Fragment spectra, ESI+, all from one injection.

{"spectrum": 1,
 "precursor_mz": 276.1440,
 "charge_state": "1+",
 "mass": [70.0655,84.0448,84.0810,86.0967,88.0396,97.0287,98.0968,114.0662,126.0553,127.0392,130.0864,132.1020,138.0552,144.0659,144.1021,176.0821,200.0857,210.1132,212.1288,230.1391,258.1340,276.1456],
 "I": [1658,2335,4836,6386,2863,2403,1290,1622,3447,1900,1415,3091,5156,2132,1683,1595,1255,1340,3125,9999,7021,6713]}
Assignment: The ion is C12H22NO6+. Eluted at 0.4 min.
Candidates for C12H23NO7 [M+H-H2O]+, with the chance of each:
CC(C)CC(NC(C=O)C(O)C(O)C(O)CO)C(=O)O: 0.24
CC(C)CC(NCC(=O)C(O)C(O)C(O)CO)C(=O)O: 0.06
other: 0.70
Fragment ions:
276.1456: C12H22NO6+ precursor
258.1340: C12H20NO5+ loss of H2O
230.1391: C11H20NO4+ loss of CH2O2
212.1288: C11H18NO3+ loss of CH2O2 + H2O
210.1132: C11H16NO3+ loss of CH6O3
144.1021: C7H14NO2+
144.0659: C6H10NO3+
138.0552: C7H8NO2+
132.1020: C6H14NO2+
130.0864: C6H12NO2+
127.0392: C6H7O3+
126.0553: C6H8NO2+
98.0968: C6H12N+
97.0287: C5H5O2+
88.0396: C3H6NO2+
86.0967: C5H12N+
84.0810: C5H10N+
84.0448: C4H6NO+
70.0655: C4H8N+

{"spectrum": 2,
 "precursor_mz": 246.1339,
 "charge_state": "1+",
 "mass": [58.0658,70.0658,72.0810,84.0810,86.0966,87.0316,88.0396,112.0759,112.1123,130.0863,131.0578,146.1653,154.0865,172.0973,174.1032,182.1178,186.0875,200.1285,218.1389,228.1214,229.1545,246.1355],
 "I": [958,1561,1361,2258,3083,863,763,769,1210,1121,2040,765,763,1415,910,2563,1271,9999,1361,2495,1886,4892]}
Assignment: Likely formula C11H19NO5 ([M+H]+, ion C11H20NO5+). Class: Carboxylic acids and derivatives. Eluted at 0.4 min.
Fragment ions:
246.1355: C11H20NO5+ precursor
218.1389: C10H20NO4+ loss of CO
200.1285: C10H18NO3+ loss of CH2O2
182.1178: C10H16NO2+ loss of CH2O2 + H2O
172.0973: C8H14NO3+ loss of C3H6O2
154.0865: C8H12NO2+ loss of C3H8O3
130.0863: C6H12NO2+
112.1123: C7H14N+
112.0759: C6H10NO+
88.0396: C3H6NO2+
86.0966: C5H12N+
84.0810: C5H10N+
72.0810: C4H10N+
70.0658: C4H8N+
58.0658: C3H8N+

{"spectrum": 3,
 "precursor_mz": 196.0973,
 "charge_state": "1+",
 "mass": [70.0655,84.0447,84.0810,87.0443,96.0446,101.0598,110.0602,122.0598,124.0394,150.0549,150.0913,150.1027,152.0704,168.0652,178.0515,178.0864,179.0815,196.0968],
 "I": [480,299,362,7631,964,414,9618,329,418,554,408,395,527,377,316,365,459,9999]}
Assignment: The ion is C10H14NO3+. Eluted at 0.4 min.
Fragment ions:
196.0968: C10H14NO3+ precursor
152.0704: C8H10NO2+ loss of C2H4O
150.0913: C9H12NO+ loss of CH2O2
150.0549: C8H8NO2+ loss of C2H6O
124.0394: C6H6NO2+ loss of C4H8O
110.0602: C6H8NO+ loss of C4H6O2
101.0598: C5H9O2+ loss of C5H5NO
96.0446: C5H6NO+
87.0443: C4H7O2+
70.0655: C4H8N+

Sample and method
Source: Mus musculus
Mass spectrometer: Q Exactive
Sample: time: day 62; strain: C57BL/6N; latitude and longitude as deposited: 40.10 N, 107.25 W; treatment: heat-killed Mycobacterium vaccae immunization (vs vehicle); method: C18 reverse phase, positive mode, Q Exactive; social defeat: SD; setting: normal light:dark cycle; material: feces
Study: ONR Primary - Stool
Tags: GNPS, stool, sleep, metabolomics
